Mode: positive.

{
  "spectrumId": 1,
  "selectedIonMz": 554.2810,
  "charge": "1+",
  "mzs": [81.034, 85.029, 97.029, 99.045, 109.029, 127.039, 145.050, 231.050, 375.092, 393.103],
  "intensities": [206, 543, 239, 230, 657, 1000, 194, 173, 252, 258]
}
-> C24H44NO13+; most likely C24H40O13 as [M+NH4]+. No structure assigned. Energy setting: 27.5.
Peaks: 231.050 C9H11O7+ | 145.050 C6H9O4+ | 127.039 C6H7O3+ | 109.029 C6H5O2+ | 99.045 C5H7O2+ | 97.029 C5H5O2+ | 85.029 C4H5O2+ | 81.034 C5H5O+

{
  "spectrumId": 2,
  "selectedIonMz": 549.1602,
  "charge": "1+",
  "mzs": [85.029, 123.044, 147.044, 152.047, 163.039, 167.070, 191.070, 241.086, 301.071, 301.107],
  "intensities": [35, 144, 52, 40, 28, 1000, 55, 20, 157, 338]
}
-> Level 3: related to the [M+H]+ ion of Maackiain-3-O-glucosyl-6''-O-malonate, O=C(O)CC(=O)OCC1OC(Oc2ccc3c(c2)OCC2c4cc5c(cc4OC32)OCO5)C(O)C(O)C1O, with +CH4 (+16.0313 Da). (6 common, 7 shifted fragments) Ion C26H29O13+, neutral C26H28O13. The link is tentative. Energy setting: 27.5.
Peaks: 301.107 C17H17O5+ | 191.070 C11H11O3+ | 167.070 C9H11O3+ | 163.039 C9H7O3+ | 147.044 C9H7O2+ | 123.044 C7H7O2+ | 85.029 C4H5O2+

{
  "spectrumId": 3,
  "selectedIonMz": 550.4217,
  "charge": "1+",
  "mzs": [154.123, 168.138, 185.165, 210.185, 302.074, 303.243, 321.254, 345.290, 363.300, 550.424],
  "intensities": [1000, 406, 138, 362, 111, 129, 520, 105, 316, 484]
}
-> Level 4: C31H55N3O5 | [M+H]+. Energy setting: 27.5.
Peaks: 550.424 precursor | 363.300 C22H39N2O2+ | 345.290 C22H37N2O+ | 321.254 C19H33N2O2+ | 303.243 C19H31N2O+ | 210.185 C13H24NO+ | 185.165 C10H21N2O+ | 168.138 C10H18NO+ | 154.123 C9H16NO+

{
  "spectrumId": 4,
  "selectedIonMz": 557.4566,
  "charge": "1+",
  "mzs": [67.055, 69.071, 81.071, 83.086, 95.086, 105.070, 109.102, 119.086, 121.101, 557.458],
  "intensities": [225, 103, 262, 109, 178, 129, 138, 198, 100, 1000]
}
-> The ion is C36H61O4+. Energy setting: 27.5.
Peaks: 557.458 precursor | 121.101 C9H13+ | 119.086 C9H11+ | 109.102 C8H13+ | 105.070 C8H9+ | 95.086 C7H11+ | 83.086 C6H11+ | 81.071 C6H9+ | 69.071 C5H9+ | 67.055 C5H7+

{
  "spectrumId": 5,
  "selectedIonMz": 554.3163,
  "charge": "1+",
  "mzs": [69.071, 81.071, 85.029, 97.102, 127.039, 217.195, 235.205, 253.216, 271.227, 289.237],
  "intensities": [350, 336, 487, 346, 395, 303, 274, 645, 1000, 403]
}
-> C25H48NO12+; most likely C25H44O12 as [M+NH4]+. No structure assigned. Energy setting: 27.5.
Peaks: 289.237 C16H33O4+ | 271.227 C16H31O3+ | 253.216 C16H29O2+ | 235.205 C16H27O+ | 217.195 C16H25+ | 127.039 C6H7O3+ | 97.102 C7H13+ | 85.029 C4H5O2+ | 81.071 C6H9+ | 69.071 C5H9+

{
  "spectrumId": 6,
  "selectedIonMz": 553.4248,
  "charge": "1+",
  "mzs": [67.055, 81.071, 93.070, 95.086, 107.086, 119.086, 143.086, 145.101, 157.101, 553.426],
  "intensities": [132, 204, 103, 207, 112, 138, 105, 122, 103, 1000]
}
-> Tentative composition C36H57O4+. Energy setting: 27.5.
Peaks: 553.426 precursor | 157.101 C12H13+ | 145.101 C11H13+ | 143.086 C11H11+ | 119.086 C9H11+ | 107.086 C8H11+ | 95.086 C7H11+ | 93.070 C7H9+ | 81.071 C6H9+ | 67.055 C5H7+

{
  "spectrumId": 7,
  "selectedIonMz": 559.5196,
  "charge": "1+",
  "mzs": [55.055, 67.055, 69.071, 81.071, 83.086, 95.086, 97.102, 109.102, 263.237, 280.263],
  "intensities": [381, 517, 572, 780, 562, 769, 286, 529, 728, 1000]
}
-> The ion is C36H67N2O2+. Energy setting: 27.5.
Peaks: 280.263 C18H34NO+ | 263.237 C18H31O+ | 109.102 C8H13+ | 97.102 C7H13+ | 95.086 C7H11+ | 83.086 C6H11+ | 81.071 C6H9+ | 69.071 C5H9+ | 67.055 C5H7+ | 55.055 C4H7+

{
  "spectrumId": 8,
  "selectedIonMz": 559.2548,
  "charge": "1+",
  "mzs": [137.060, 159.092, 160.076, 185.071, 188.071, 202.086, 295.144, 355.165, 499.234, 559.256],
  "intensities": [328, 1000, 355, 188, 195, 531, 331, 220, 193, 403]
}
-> C31H35N4O6+; most likely C31H34N4O6 as [M+H]+. No structure assigned. Class: Carboxylic acids and derivatives. Energy setting: 27.5.
Peaks: 559.256 precursor | 499.234 C29H31N4O4+ | 355.165 C20H23N2O4+ | 295.144 C18H19N2O2+ | 202.086 C12H12NO2+ | 188.071 C11H10NO2+ | 185.071 C11H9N2O+ | 160.076 C10H10NO+ | 159.092 C10H11N2+ | 137.060 C8H9O2+
Possible structures for C31H34N4O6 [M+H]+ (probability): 18% COC(=O)C(Cc1c[nH]c2ccccc12)NC(=O)CCC=CCCC(=O)NC(Cc1c[nH]c2ccccc12)C(=O)O (in silico) | 82% other

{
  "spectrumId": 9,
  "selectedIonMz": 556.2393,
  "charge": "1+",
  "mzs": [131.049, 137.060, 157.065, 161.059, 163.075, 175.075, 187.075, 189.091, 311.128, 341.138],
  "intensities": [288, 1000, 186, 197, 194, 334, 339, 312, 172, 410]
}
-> The ion is C26H38NO12+. Energy setting: 27.5.
Peaks: 189.091 C12H13O2+ | 187.075 C12H11O2+ | 175.075 C11H11O2+ | 163.075 C10H11O2+ | 161.059 C10H9O2+ | 157.065 C11H9O+ | 137.060 C8H9O2+ | 131.049 C9H7O+

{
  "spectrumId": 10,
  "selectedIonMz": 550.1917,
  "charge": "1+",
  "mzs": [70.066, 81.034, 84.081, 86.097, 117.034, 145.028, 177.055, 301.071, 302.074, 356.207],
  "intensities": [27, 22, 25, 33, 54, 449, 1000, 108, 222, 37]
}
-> The ion is C26H32NO12+. Energy setting: 27.5.
Peaks: 301.071 C16H13O6+ | 177.055 C10H9O3+ | 145.028 C9H5O2+ | 117.034 C8H5O+

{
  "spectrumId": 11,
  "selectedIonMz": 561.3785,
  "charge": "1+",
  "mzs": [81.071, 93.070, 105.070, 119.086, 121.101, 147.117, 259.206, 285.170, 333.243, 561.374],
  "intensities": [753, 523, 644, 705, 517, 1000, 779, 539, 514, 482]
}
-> The ion is C33H53O7+. Energy setting: 27.5.
Peaks: 561.374 precursor | 333.243 C21H33O3+ | 285.170 C15H25O5+ | 259.206 C18H27O+ | 147.117 C11H15+ | 121.101 C9H13+ | 119.086 C9H11+ | 105.070 C8H9+ | 93.070 C7H9+ | 81.071 C6H9+

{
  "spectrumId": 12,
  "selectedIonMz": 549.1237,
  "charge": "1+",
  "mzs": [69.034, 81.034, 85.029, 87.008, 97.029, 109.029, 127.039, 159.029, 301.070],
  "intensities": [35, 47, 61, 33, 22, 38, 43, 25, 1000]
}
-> C25H25O14+; most likely C25H24O14 as [M+H]+. No structure assigned. Class: Flavonoids. Energy setting: 27.5.
Peaks: 301.070 C16H13O6+ | 127.039 C6H7O3+ | 85.029 C4H5O2+ | 81.034 C5H5O+
Possible structures for C25H24O14 [M+H]+ (probability): 12% COc1cc(O)c2c(=O)c(OC3OC(COC(=O)CC(=O)O)C(O)C(O)C3O)c(-c3ccc(O)cc3)oc2c1 (in silico) | 88% other

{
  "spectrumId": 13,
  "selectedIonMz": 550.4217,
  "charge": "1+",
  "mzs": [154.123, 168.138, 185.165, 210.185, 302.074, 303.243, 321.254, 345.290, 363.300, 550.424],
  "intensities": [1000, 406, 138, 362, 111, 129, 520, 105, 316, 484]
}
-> Best formula C31H55N3O5 as [M+H]+; not identified further. Energy setting: 27.5.
Peaks: 550.424 precursor | 363.300 C22H39N2O2+ | 345.290 C22H37N2O+ | 321.254 C19H33N2O2+ | 303.243 C19H31N2O+ | 210.185 C13H24NO+ | 185.165 C10H21N2O+ | 168.138 C10H18NO+ | 154.123 C9H16NO+

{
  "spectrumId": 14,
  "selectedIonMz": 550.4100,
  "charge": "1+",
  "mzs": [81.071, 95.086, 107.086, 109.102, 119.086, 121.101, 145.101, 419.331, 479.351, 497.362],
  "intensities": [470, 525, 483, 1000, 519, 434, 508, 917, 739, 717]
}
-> C32H56NO6+; most likely C32H52O6 as [M+NH4]+. No structure assigned. Energy setting: 27.5.
Peaks: 497.362 C32H49O4+ | 479.351 C32H47O3+ | 419.331 C30H43O+ | 145.101 C11H13+ | 121.101 C9H13+ | 119.086 C9H11+ | 109.102 C8H13+ | 107.086 C8H11+ | 95.086 C7H11+ | 81.071 C6H9+

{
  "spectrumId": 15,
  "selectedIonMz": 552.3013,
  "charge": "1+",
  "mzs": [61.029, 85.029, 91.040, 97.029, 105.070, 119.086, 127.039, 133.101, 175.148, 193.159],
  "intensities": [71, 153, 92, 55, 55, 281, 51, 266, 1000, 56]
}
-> C25H46NO12+; most likely C25H42O12 as [M+NH4]+. No structure assigned. Energy setting: 27.5.
Peaks: 193.159 C13H21O+ | 175.148 C13H19+ | 133.101 C10H13+ | 127.039 C6H7O3+ | 119.086 C9H11+ | 105.070 C8H9+ | 97.029 C5H5O2+ | 91.040 C3H7O3+ | 85.029 C4H5O2+ | 61.029 C2H5O2+
Possible structures for C25H42O12 [M+NH4]+ (probability): 23% CC1=C(C=CC(C)OC2OC(CO)C(O)C(O)C2O)C(C)(C)CC(OC2OC(CO)C(O)C(O)C2O)C1 | 6% 3-hydroxy-beta-ionol 3-[glucosyl-(1->6)-glucoside], CC1=C(C=CC(C)O)C(C)(C)CC(OC2OC(COC3OC(CO)C(O)C(O)C3O)C(O)C(O)C2O)C1 | 71% other

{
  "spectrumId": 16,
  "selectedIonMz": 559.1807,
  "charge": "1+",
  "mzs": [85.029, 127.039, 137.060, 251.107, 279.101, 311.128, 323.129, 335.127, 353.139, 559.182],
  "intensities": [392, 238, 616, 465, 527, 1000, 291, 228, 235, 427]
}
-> The ion is C28H31O12+. Energy setting: 27.5.
Peaks: 559.182 precursor | 353.139 C21H21O5+ | 335.127 C21H19O4+ | 323.129 C20H19O4+ | 311.128 C19H19O4+ | 279.101 C18H15O3+ | 251.107 C17H15O2+ | 137.060 C8H9O2+ | 127.039 C6H7O3+ | 85.029 C4H5O2+

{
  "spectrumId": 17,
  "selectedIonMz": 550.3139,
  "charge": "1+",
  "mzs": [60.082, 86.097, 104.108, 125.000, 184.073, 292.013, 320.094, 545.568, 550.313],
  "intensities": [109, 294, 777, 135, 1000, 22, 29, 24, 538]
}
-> The ion is C26H49NO9P+. Energy setting: 27.5.
Peaks: 550.313 precursor | 184.073 C5H15NO4P+ | 125.000 C2H6O4P+ | 104.108 C5H14NO+ | 86.097 C5H12N+ | 60.082 C3H10N+

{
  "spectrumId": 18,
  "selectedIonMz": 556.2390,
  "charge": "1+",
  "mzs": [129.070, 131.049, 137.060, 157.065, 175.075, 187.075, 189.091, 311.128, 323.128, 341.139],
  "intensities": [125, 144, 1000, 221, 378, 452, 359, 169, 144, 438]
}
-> C26H34O12, [M+NH4]+, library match (level 2). SMILES COc1cc(C(O)C2COC(c3ccc(OC4OC(CO)C(O)C(O)C4O)c(OC)c3)C2CO)ccc1O A positional isomer or stereoisomer could give the same spectrum. Energy setting: 27.5.
Peaks: 189.091 C12H13O2+ | 187.075 C12H11O2+ | 175.075 C11H11O2+ | 157.065 C11H9O+ | 137.060 C8H9O2+ | 131.049 C9H7O+ | 129.070 C10H9+

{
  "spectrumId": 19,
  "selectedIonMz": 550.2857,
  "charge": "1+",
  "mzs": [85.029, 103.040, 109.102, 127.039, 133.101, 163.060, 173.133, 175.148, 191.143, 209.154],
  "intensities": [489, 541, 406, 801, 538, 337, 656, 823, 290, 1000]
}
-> C25H44NO12+; most likely C25H40O12 as [M+NH4]+. No structure assigned. Energy setting: 27.5.
Peaks: 209.154 C13H21O2+ | 191.143 C13H19O+ | 175.148 C13H19+ | 173.133 C13H17+ | 163.060 C6H11O5+ | 133.101 C10H13+ | 127.039 C6H7O3+ | 109.102 C8H13+ | 103.040 C4H7O3+ | 85.029 C4H5O2+

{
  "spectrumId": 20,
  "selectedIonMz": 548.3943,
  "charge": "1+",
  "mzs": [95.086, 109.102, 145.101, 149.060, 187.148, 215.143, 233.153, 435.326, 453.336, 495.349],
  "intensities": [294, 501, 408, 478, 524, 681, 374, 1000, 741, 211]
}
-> C32H54NO6+; most likely C32H50O6 as [M+NH4]+. No structure assigned. Energy setting: 27.5.
Peaks: 495.349 C32H47O4+ | 453.336 C30H45O3+ | 435.326 C30H43O2+ | 215.143 C15H19O+ | 187.148 C14H19+ | 149.060 C9H9O2+ | 145.101 C11H13+ | 109.102 C8H13+ | 95.086 C7H11+

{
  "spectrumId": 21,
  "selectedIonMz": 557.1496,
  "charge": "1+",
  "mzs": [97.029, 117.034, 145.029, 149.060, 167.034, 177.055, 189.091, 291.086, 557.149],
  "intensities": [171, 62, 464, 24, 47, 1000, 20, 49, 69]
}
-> Tentative composition C24H29O15+. Energy setting: 27.5.
Peaks: 557.149 precursor | 291.086 C15H15O6+ | 177.055 C10H9O3+ | 167.034 C8H7O4+ | 145.029 C9H5O2+ | 117.034 C8H5O+ | 97.029 C5H5O2+

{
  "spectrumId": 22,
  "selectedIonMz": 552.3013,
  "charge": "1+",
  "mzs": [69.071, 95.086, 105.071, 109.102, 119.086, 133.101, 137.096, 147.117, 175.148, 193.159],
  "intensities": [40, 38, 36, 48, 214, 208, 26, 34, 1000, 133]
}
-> C25H46NO12+; most likely C25H42O12 as [M+NH4]+. No structure assigned. Class: Prenol lipids. Energy setting: 27.5.
Peaks: 193.159 C13H21O+ | 175.148 C13H19+ | 133.101 C10H13+ | 119.086 C9H11+ | 109.102 C8H13+ | 69.071 C5H9+
Possible structures for C25H42O12 [M+NH4]+ (probability): 23% CC1=C(C=CC(C)OC2OC(CO)C(O)C(O)C2O)C(C)(C)CC(OC2OC(CO)C(O)C(O)C2O)C1 | 6% 3-hydroxy-beta-ionol 3-[glucosyl-(1->6)-glucoside], CC1=C(C=CC(C)O)C(C)(C)CC(OC2OC(COC3OC(CO)C(O)C(O)C3O)C(O)C(O)C2O)C1 | 71% other

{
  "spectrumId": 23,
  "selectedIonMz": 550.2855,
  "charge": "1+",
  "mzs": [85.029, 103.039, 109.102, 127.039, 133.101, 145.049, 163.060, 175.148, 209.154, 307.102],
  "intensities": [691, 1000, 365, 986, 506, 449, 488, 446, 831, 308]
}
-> C25H44NO12+; most likely C25H40O12 as [M+NH4]+. No structure assigned. Energy setting: 27.5.
Peaks: 307.102 C12H19O9+ | 209.154 C13H21O2+ | 175.148 C13H19+ | 163.060 C6H11O5+ | 145.049 C6H9O4+ | 133.101 C10H13+ | 127.039 C6H7O3+ | 109.102 C8H13+ | 103.039 C4H7O3+ | 85.029 C4H5O2+

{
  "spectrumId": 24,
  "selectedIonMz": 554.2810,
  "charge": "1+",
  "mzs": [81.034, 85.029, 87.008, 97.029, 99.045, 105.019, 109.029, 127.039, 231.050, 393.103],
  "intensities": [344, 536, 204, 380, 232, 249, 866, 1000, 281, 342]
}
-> C24H44NO13+; most likely C24H40O13 as [M+NH4]+. No structure assigned. Energy setting: 27.5.
Peaks: 231.050 C9H11O7+ | 127.039 C6H7O3+ | 109.029 C6H5O2+ | 105.019 C3H5O4+ | 99.045 C5H7O2+ | 97.029 C5H5O2+ | 87.008 C3H3O3+ | 85.029 C4H5O2+ | 81.034 C5H5O+

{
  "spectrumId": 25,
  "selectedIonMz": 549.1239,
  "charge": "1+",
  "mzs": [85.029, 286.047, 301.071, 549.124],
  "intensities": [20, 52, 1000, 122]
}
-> C25H25O14+; most likely C25H24O14 as [M+H]+. No structure assigned. Energy setting: 27.5.
Peaks: 549.124 precursor | 301.071 C16H13O6+
Possible structures for C25H24O14 [M+H]+ (probability): 12% COc1cc(O)c2c(=O)c(OC3OC(COC(=O)CC(=O)O)C(O)C(O)C3O)c(-c3ccc(O)cc3)oc2c1 (in silico) | 88% other

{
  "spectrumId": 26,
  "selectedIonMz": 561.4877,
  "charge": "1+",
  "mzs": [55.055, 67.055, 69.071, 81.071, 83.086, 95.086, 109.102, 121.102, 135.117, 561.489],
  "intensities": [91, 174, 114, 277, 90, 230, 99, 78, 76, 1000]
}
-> The ion is C36H65O4+. Energy setting: 27.5.
Peaks: 561.489 precursor | 135.117 C10H15+ | 121.102 C9H13+ | 109.102 C8H13+ | 95.086 C7H11+ | 83.086 C6H11+ | 81.071 C6H9+ | 69.071 C5H9+ | 67.055 C5H7+ | 55.055 C4H7+
Possible structures for C36H66O5 [M+H-H2O]+ (probability): 4% CCCCCCC(O)CC=CCCCCCCCC(=O)OC(=O)CCCCCCCC=CCC(O)CCCCCC | 4% CCCCCC=CCC(CCCCCCCCC(=O)O)OC(CC=CCCCCC)CCCCCCCCC(=O)O | 4% CCCCCCC(CC=CCCCCCCCC(=O)O)OC(CC=CCCCCCCCC(=O)O)CCCCCC | 3% CCCCCCC(O)CC=CCCCCCCCC(=O)OC(CC=CCCCCCCCC(=O)O)CCCCCC | 85% other

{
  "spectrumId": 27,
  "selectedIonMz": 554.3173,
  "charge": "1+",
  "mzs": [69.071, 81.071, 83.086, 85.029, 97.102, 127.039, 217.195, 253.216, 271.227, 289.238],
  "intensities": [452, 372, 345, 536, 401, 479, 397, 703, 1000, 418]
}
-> C25H48NO12+; most likely C25H44O12 as [M+NH4]+. No structure assigned. Energy setting: 27.5.
Peaks: 289.238 C16H33O4+ | 271.227 C16H31O3+ | 253.216 C16H29O2+ | 217.195 C16H25+ | 127.039 C6H7O3+ | 97.102 C7H13+ | 85.029 C4H5O2+ | 83.086 C6H11+ | 81.071 C6H9+ | 69.071 C5H9+

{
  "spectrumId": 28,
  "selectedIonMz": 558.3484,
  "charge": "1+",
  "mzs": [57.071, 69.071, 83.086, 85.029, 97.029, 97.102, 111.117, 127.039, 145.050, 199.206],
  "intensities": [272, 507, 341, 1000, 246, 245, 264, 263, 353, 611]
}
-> C25H52NO12+; most likely C25H48O12 as [M+NH4]+. No structure assigned. Class: Fatty Acyls. Energy setting: 27.5.
Peaks: 199.206 C13H27O+ | 145.050 C6H9O4+ | 127.039 C6H7O3+ | 111.117 C8H15+ | 97.102 C7H13+ | 97.029 C5H5O2+ | 85.029 C4H5O2+ | 83.086 C6H11+ | 69.071 C5H9+ | 57.071 C4H9+
Possible structures for C25H48O12 [M+NH4]+ (probability): 11% CCCCCCCCCCC(COC1OC(CO)C(O)C(O)C1O)COC1OC(CO)C(O)C(O)C1O | 89% other

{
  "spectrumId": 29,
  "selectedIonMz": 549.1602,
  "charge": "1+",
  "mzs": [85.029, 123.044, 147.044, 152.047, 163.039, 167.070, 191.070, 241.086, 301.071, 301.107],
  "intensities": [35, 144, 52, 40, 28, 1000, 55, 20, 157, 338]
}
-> Level 3: related to the [M+H]+ ion of Maackiain-3-O-glucosyl-6''-O-malonate, O=C(O)CC(=O)OCC1OC(Oc2ccc3c(c2)OCC2c4cc5c(cc4OC32)OCO5)C(O)C(O)C1O, with +CH4 (+16.0313 Da). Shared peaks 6, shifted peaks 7. That gives C26H28O13 ([M+H]+). The link is tentative. Energy setting: 27.5.
Peaks: 301.107 C17H17O5+ | 191.070 C11H11O3+ | 167.070 C9H11O3+ | 163.039 C9H7O3+ | 147.044 C9H7O2+ | 123.044 C7H7O2+ | 85.029 C4H5O2+

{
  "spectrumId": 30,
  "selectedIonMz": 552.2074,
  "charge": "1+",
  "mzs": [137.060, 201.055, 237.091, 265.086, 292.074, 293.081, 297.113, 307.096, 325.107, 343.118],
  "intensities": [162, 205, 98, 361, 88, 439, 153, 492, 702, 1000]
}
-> C26H34NO12+; most likely C26H30O12 as [M+NH4]+. No structure assigned. Energy setting: 27.5.
Peaks: 343.118 C19H19O6+ | 325.107 C19H17O5+ | 297.113 C18H17O4+ | 293.081 C18H13O4+ | 265.086 C17H13O3+ | 237.091 C16H13O2+ | 201.055 C12H9O3+ | 137.060 C8H9O2+
Possible structures for C26H30O12 [M+NH4]+ (probability): 6% COc1cc(C2Oc3c(OC)cc(C=CC(=O)OC4OC(CO)C(O)C(O)C4O)cc3C2CO)ccc1O (in silico) | 4% Aegineoside, COc1cc(C2Oc3c(OC)cc(C=CC(=O)O)cc3C2CO)ccc1OC1OC(CO)C(O)C(O)C1O | 90% other

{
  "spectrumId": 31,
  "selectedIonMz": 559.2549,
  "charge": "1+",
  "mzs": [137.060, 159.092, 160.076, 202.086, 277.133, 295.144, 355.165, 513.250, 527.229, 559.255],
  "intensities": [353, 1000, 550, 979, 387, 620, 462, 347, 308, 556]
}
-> C31H35N4O6+; most likely C31H34N4O6 as [M+H]+. No structure assigned. Energy setting: 27.5.
Peaks: 559.255 precursor | 527.229 C30H31N4O5+ | 513.250 C30H33N4O4+ | 355.165 C20H23N2O4+ | 295.144 C18H19N2O2+ | 277.133 C18H17N2O+ | 202.086 C12H12NO2+ | 160.076 C10H10NO+ | 159.092 C10H11N2+ | 137.060 C8H9O2+
Possible structures for C31H34N4O6 [M+H]+ (probability): 18% COC(=O)C(Cc1c[nH]c2ccccc12)NC(=O)CCC=CCCC(=O)NC(Cc1c[nH]c2ccccc12)C(=O)O (in silico) | 82% other

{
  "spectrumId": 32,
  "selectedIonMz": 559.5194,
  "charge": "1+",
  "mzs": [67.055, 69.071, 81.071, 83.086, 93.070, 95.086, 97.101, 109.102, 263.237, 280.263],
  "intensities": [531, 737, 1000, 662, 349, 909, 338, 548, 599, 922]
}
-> The ion is C36H67N2O2+. Energy setting: 27.5.
Peaks: 280.263 C18H34NO+ | 263.237 C18H31O+ | 109.102 C8H13+ | 97.101 C7H13+ | 95.086 C7H11+ | 93.070 C7H9+ | 83.086 C6H11+ | 81.071 C6H9+ | 69.071 C5H9+ | 67.055 C5H7+

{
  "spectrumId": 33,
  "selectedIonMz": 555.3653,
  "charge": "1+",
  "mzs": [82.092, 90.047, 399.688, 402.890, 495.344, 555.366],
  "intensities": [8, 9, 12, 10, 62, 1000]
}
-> The ion is C32H52NaO6+. Energy setting: 27.5.
Peaks: 555.366 precursor | 495.344 C30H48NaO4+ | 90.047 C7H6+•
Possible structures for C32H52O6 [M+Na]+ (probability): 7% C=C1CCC2OC(C)(C)C(O)CCC2(C)C1CCC1C(C)(OC(C)=O)CCC2OC(C)(C)C(=O)CCC21C | 4% CC(=O)OC1CC2C3(C)CC(O)C(C4(C)CCC(C(C)(C)O)O4)C3(C)CCC23CC32CCC(O)C(C)(C)C12 (in silico) | 89% other

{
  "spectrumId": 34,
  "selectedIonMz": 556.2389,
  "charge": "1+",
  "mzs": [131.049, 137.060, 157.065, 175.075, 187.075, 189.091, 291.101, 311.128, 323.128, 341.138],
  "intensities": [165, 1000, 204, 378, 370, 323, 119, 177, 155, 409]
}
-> Level 2: C26H34O12 | [M+NH4]+ | COc1cc(C(O)C2COC(c3ccc(OC4OC(CO)C(O)C(O)C4O)c(OC)c3)C2CO)ccc1O Alternative with the same formula: Olivil 4'-O-glucoside (COc1cc(C2OCC(O)(Cc3ccc(OC4OC(CO)C(O)C(O)C4O)c(OC)c3)C2CO)ccc1O). Energy setting: 27.5.
Peaks: 291.101 C19H15O3+ | 189.091 C12H13O2+ | 187.075 C12H11O2+ | 175.075 C11H11O2+ | 157.065 C11H9O+ | 137.060 C8H9O2+ | 131.049 C9H7O+

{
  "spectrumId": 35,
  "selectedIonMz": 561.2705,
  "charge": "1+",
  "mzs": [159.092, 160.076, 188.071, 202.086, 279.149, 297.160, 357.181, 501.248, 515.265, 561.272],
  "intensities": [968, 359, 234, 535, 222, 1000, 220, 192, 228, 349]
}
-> C31H37N4O6+; most likely C31H36N4O6 as [M+H]+. No structure assigned. Class: Carboxylic acids and derivatives. Energy setting: 27.5.
Peaks: 561.272 precursor | 515.265 C30H35N4O4+ | 357.181 C20H25N2O4+ | 297.160 C18H21N2O2+ | 279.149 C18H19N2O+ | 202.086 C12H12NO2+ | 188.071 C11H10NO2+ | 160.076 C10H10NO+ | 159.092 C10H11N2+
Possible structures for C31H36N4O6 [M+H]+ (probability): 19% COC(=O)C(Cc1c[nH]c2ccccc12)NC(=O)CCCCCCC(=O)NC(Cc1c[nH]c2ccccc12)C(=O)O (in silico) | 3% O=C(CCCCCCCC(=O)NC(Cc1c[nH]c2ccccc12)C(=O)O)NC(Cc1c[nH]c2ccccc12)C(=O)O (in silico) | 78% other

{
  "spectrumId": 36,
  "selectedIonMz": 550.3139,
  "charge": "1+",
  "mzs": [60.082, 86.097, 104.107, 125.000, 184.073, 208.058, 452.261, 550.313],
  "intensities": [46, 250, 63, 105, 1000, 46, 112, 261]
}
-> The ion is C26H49NO9P+. Class: Glycerophospholipids. Energy setting: 27.5.
Peaks: 550.313 precursor | 184.073 C5H15NO4P+ | 125.000 C2H6O4P+ | 104.107 C5H14NO+ | 86.097 C5H12N+ | 60.082 C3H10N+

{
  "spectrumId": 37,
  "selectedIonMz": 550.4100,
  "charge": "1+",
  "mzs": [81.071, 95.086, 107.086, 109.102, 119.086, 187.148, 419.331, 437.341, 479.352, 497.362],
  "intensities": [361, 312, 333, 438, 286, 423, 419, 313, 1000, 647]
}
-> The ion is C32H56NO6+. Energy setting: 27.5.
Peaks: 497.362 C32H49O4+ | 479.352 C32H47O3+ | 437.341 C30H45O2+ | 419.331 C30H43O+ | 187.148 C14H19+ | 119.086 C9H11+ | 109.102 C8H13+ | 107.086 C8H11+ | 95.086 C7H11+ | 81.071 C6H9+

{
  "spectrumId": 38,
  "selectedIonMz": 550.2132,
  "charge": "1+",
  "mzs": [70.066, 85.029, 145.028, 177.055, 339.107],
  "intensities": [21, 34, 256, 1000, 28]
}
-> C23H36NO14+; most likely C23H32O14 as [M+NH4]+. No structure assigned. Energy setting: 27.5.
Peaks: 177.055 C10H9O3+ | 145.028 C9H5O2+

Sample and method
Species named by the depositors: Astragalus membranaceus
Instrument: Q Exactive
Study: Reference metabolome of Astragalus membranaceus, several tissues, redundant spectra removed
